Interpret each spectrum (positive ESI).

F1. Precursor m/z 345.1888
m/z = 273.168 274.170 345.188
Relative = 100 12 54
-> C15H30NaO7+; most likely C15H30O7 as [M+Na]+. No structure assigned. Confidence 0.98. It comes off at 3.9 min.
Structure candidates for C15H30O7 [M+Na]+, most likely first: CC(O)COC(C)COC(C)COC(C)COCCC(=O)O 0.22; CC(O)COC(C)COC(C)COC(C)COC(C)C(=O)O (in silico) 0.12; CCCCOCCOCCOCCOCCOCCC(=O)O 0.07; something else 0.59

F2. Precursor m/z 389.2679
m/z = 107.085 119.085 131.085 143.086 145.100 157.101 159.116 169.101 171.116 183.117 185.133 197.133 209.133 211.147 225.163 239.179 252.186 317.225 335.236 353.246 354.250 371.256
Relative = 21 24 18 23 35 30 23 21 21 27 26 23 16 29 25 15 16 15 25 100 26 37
ann = [C8H11+] [C9H11+] [C10H11+] [C11H11+] [C11H13+] [C12H13+] [C12H15+] [C13H13+] [C13H15+] [C14H15+] [C14H17+] [C15H17+] [C16H17+] [C16H19+] [C17H21+] [C18H23+] [C19H24+•] [C24H29+ (loss of H8O4)] [C24H31O+ (loss of 3 H2O)] [C24H33O2+ (loss of 2 H2O)] - [C24H35O3+ (loss of H2O)]
-> Composition C24H37O4+; not identified further. Class: Steroids and steroid derivatives. Confidence 1.00. It comes off at 4.3 min.

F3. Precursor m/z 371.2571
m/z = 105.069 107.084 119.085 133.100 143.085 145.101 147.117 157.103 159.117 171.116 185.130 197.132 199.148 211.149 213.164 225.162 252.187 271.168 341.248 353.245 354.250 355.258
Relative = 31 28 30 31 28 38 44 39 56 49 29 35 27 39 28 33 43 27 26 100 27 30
ann = [C8H9+] - [C9H11+] [C10H13+] [C11H11+] [C11H13+] [C11H15+] - [C12H15+] [C13H15+] - [C15H17+] [C15H19+] [C16H19+] [C16H21+] [C17H21+] [C19H24+•] [C18H23O2+] - [C24H33O2+ (loss of H2O)] - -
-> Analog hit: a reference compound | CC(CCC(=O)O)C1CCC2(O)C3C(O)CC4CC(O)CCC4(C)C3CCC12C | [M+H-2H2O]+ | delta -2.0157 | -H2. That gives C24H35O3+. The formula is firmer than the structure. Co-elutes with F2, which gives this ion as a fragment: possibly formed in the source. It comes off at 4.3 min.

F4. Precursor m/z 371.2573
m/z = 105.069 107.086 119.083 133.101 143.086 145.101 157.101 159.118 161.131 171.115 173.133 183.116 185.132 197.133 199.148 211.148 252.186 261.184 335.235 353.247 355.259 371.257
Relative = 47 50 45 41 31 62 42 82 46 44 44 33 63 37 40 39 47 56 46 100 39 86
ann = [C8H9+] [C8H11+] - [C10H13+] [C11H11+] [C11H13+] [C12H13+] - - - [C13H17+] [C14H15+] [C14H17+] [C15H17+] [C15H19+] [C16H19+] [C19H24+•] [C17H25O2+] [C24H31O+ (loss of 2 H2O)] [C24H33O2+ (loss of H2O)] - [C24H35O3+ precursor]
-> C24H35O3+; most likely C24H38O5 as [M+H-2H2O]+. No structure assigned. Confidence 0.92. It comes off at 4.5 min.
Structure candidates for C24H38O5 [M+H-2H2O]+, most likely first: 3beta,7alpha,12alpha-Trihydroxychol-5-en-24-oic Acid, CC(CCC(=O)O)C1CCC2C3C(O)C=C4CC(O)CCC4(C)C3CC(O)C12C 0.22; something else 0.78

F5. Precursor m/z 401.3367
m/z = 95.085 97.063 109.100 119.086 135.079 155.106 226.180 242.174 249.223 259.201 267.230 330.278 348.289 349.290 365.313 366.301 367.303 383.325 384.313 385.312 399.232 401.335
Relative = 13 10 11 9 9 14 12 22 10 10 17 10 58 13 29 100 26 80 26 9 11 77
ann = [C7H11+] - [C8H13+] [C9H11+] - [C9H15O2+] [C13H24NO2+] [C13H24NO3+] - [C13H27N2O3+] [C17H31O2+] [C22H36NO+ (loss of H9NO3)] [C22H38NO2+ (loss of 2 H2O + NH3)] - - [C22H40NO3+ (loss of H2O + NH3)] - [C22H43N2O3+ (loss of H2O)] [C22H42NO4+ (loss of NH3)] - - [C22H45N2O4+ precursor]
-> C22H45N2O4+; most likely C22H44N2O4 as [M+H]+. No structure assigned. Confidence 0.95. It comes off at 4.6 min.

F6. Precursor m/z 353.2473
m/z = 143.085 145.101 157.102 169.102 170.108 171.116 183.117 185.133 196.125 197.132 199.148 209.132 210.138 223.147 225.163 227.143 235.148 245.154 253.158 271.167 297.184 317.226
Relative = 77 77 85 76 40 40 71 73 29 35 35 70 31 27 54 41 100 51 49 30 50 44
ann = [C11H11+] [C11H13+] [C12H13+] [C13H13+] [C13H14+•] [C13H15+] [C14H15+] [C14H17+] [C15H16+•] [C15H17+] [C15H19+] [C16H17+] - [C17H19+] [C17H21+] [C16H19O+] [C18H19+] [C16H21O2+] [C18H21O+] - [C20H25O2+ (loss of C4H8)] [C24H29+ (loss of 2 H2O)]
-> Composition C24H33O2+; not identified further. Class: Steroids and steroid derivatives. Possibly formed in the source. Confidence 1.00. It comes off at 4.9 min.

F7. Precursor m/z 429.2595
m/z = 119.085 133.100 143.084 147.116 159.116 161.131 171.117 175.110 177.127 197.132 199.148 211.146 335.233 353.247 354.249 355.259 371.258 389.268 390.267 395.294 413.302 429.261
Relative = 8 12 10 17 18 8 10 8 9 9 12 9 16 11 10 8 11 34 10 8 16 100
ann = [C9H11+] [C10H13+] - [C11H15+] [C12H15+] - [C13H15+] [C10H16NaO+] [C12H17O+] [C15H17+] [C15H19+] - [C22H32NaO+ (loss of C2H6O4)] - - [C22H36NaO2+ (loss of C2H2O3)] [C24H35O3+ (loss of H3NaO2)] - - - - [C24H38NaO5+ precursor]
-> C24H38NaO5+; most likely C24H38O5 as [M+Na]+. No structure assigned. Confidence 0.98. It comes off at 5.2 min.
Structure candidates for C24H38O5 [M+Na]+, most likely first: 6alpha,7alpha-Dihydroxy-3-oxo-5beta-cholan-24-oic Acid, CC(CCC(=O)O)C1CCC2C3C(O)C(O)C4CC(=O)CCC4(C)C3CCC12C 0.12; 3-Dehydrocholic acid, CC(CCC(=O)O)C1CCC2C3C(O)CC4CC(=O)CCC4(C)C3CC(O)C12C 0.04; 2beta,3beta-Dihydroxy-6-oxo-5alpha-cholan-24-oic Acid, CC(CCC(=O)O)C1CCC2C3CC(=O)C4CC(O)C(O)CC4(C)C3CCC12C 0.04; something else 0.80

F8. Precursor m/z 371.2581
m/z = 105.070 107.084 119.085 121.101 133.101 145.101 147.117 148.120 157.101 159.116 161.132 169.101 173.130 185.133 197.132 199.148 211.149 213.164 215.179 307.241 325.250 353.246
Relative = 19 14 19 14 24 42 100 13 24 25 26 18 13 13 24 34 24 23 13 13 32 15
ann = [C8H9+] - [C9H11+] [C9H13+] [C10H13+] [C11H13+] [C11H15+] - [C12H13+] [C12H15+] [C12H17+] [C13H13+] - [C14H17+] [C15H17+] [C15H19+] [C16H19+] [C16H21+] [C16H23+] [C23H31+ (loss of CH2O2 + H2O)] - [C24H33O2+ (loss of H2O)]
-> Composition C24H35O3+; not identified further. Confidence 1.00. It comes off at 5.8 min.

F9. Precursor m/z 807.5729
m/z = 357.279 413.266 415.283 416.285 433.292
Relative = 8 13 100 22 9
ann = [C24H37O2+] - - - -
-> Composition C48H80NaO8+; not identified further. Confidence 1.00. It comes off at 6.0 min.

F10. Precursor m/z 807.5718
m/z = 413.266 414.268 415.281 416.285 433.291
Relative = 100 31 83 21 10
ann = - - [C24H40NaO4+] - -
-> Composition C48H80NaO8+; not identified further. Confidence 1.00. It comes off at 6.1 min.

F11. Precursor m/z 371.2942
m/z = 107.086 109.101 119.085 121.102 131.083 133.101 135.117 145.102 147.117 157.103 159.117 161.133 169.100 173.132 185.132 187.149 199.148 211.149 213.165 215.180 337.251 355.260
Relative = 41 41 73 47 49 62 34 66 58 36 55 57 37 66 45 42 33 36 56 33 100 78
ann = [C8H11+] [C8H13+] [C9H11+] [C9H13+] - [C10H13+] [C10H15+] [C11H13+] [C11H15+] - [C12H15+] [C12H17+] [C13H13+] [C13H17+] [C14H17+] [C14H19+] [C15H19+] [C16H19+] [C16H21+] [C16H23+] [C24H33O+ (loss of CH6O)] [C24H35O2+ (loss of CH4)]
-> Composition C25H39O2+; not identified further. Confidence 1.00. It comes off at 6.3 min.

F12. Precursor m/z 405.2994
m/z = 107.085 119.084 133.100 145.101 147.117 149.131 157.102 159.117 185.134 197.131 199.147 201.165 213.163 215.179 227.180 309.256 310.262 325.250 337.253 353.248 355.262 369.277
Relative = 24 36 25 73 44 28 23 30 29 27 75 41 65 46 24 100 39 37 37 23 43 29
ann = [C8H11+] - [C10H13+] [C11H13+] [C11H15+] - [C12H13+] [C12H15+] - - [C15H19+] - [C16H21+] [C16H23+] [C17H23+] [C23H33+ (loss of C2H8O4)] - - [C24H33O+ (loss of CH8O3)] - [C24H35O2+ (loss of CH6O2)] [C25H37O2+ (loss of 2 H2O)]
-> [M+H]+ of C25H40O4. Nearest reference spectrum methyl (3alpha)-3-hydroxy-12-oxocholan-24-oate, C1(=O)CC2C(CCC3CC(O)CCC32C)C2CCC(C(C)CCC(=O)OC)C12C; the fit is partial, so an isomer is as likely. It comes off at 6.9 min.

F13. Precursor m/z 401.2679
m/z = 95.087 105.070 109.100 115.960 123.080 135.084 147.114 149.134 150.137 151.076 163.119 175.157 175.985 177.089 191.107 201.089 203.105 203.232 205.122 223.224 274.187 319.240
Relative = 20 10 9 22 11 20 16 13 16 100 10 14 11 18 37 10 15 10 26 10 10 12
ann = - [C8H9+] [C8H13+] - [C8H11O+] - - - - [C9H11O2+] - - - - [C12H15O2+] - [C13H15O2+] - [C13H17O2+] - - [C24H31+ (loss of CH6O4)]
-> Composition C25H37O4+; not identified further. Confidence 0.94. It comes off at 7.1 min.
Structure candidates for C25H36O4 [M+H]+, most likely first: 11'-carboxy-gamma-tocotrienol, CC(=CCCC1(C)CCc2cc(O)c(C)c(C)c2O1)CCC=C(C)CCC(=O)O 0.34; CCOC(=O)C(=CCCC(C)=CCc1cc(OC)ccc1OC)CCC=C(C)C 0.08; something else 0.58

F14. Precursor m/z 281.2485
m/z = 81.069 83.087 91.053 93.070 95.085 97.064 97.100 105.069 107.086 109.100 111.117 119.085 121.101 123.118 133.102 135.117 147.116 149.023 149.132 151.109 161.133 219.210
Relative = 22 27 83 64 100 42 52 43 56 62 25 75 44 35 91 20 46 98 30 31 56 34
ann = [C6H9+] - [C7H7+] [C7H9+] [C7H11+] [C6H9O+] [C7H13+] [C8H9+] [C8H11+] - [C8H15+] [C9H11+] [C9H13+] [C9H15+] [C10H13+] [C10H15+] [C11H15+] - [C11H17+] - - [C16H27+ (loss of C2H6O2)]
-> Composition C18H33O2+; not identified further. Confidence 0.94. It comes off at 8.1 min.

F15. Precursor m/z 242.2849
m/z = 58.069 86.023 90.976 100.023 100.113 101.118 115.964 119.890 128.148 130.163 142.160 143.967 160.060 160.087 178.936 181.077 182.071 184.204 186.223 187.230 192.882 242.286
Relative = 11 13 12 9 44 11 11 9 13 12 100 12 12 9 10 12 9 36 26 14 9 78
ann = - - - - [C6H14N+] - - - - - [C9H20N+] - - - - - - - [C12H28N+ (loss of C4H8)] - - [C16H36N+ precursor]
-> Composition C16H36N+; not identified further. Class: Organonitrogen compounds. Confidence 0.98. It comes off at 14.0 min.

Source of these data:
Organism: Mus musculus
Mass spectrometer: maXis
Sample: material: feces; method: C18 reverse phase, positive ESI LC-MS/MS; treatment stage: Post-treatment; time: day after treatment: d14; treatment: drinking water only (control)
Repository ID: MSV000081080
